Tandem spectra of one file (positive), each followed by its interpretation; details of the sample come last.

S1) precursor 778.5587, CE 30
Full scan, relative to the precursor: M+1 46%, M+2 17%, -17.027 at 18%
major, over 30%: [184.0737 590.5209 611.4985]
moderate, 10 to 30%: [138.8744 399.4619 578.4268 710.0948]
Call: Not annotated. Observed at 10.1 min.

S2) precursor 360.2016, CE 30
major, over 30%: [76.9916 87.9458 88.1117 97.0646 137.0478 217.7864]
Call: Composition C17H30NO7+; not identified further. This ion alone may not settle the call. Estimated probability 0.92. Observed at 10.2 min.
Peaks:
137.0478 C7H7NO2+•
97.0646 C6H9O+
88.1117 C5H14N+

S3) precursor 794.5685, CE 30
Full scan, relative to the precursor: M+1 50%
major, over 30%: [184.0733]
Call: Ion C45H81NO8P+, likely [M+H]+ of C45H80NO8P; structure open. Class: Glycerophospholipids. Estimated probability 1.00. Observed at 10.2 min.
Peaks:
184.0733 C5H15NO4P+

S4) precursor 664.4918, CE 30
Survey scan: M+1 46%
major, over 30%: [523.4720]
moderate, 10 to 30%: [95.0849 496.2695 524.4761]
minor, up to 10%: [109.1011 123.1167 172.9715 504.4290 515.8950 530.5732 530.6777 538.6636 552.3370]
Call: Level 3: PE 30:0 | C35H70NO8P | [M+H]+. Observed at 10.3 min.
Peaks:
523.4720 C33H63O4+ (loss of C2H8NO4P)
123.1167 C9H15+
109.1011 C8H13+
95.0849 C7H11+

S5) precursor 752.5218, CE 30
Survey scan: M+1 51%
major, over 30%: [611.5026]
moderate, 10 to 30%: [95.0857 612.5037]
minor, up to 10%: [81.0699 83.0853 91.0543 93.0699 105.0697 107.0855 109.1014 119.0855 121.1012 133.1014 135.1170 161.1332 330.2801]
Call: PE 37:5, C42H74NO8P, [M+H]+; phosphatidylethanolamine by its class-specific fragments. Observed at 10.3 min.
Peaks:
611.5026 C40H67O4+ (loss of C2H8NO4P)
135.1170 C10H15+
133.1014 C10H13+
121.1012 C9H13+
119.0855 C9H11+
109.1014 C8H13+
107.0855 C8H11+
105.0697 C8H9+
95.0857 C7H11+
93.0699 C7H9+
91.0543 C7H7+
83.0853 C6H11+
81.0699 C6H9+

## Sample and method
Organism or sample type: Caenorhabditis elegans
Instrument: Thermo Orbitrap ID-X Tribrid
Sample metadata: time: day 1 adult; genotype: osm-8(dr170) mutant; medium: NGM plates with OP50, 51 mM NaCl; method: positive mode lipidomics, C18; material: whole worms (day 1 adults); chromatography: Reversed phase; Thermo Accucore Vanquish C18+ UHPLC (100 x 2.1mm, 1.5um)
Data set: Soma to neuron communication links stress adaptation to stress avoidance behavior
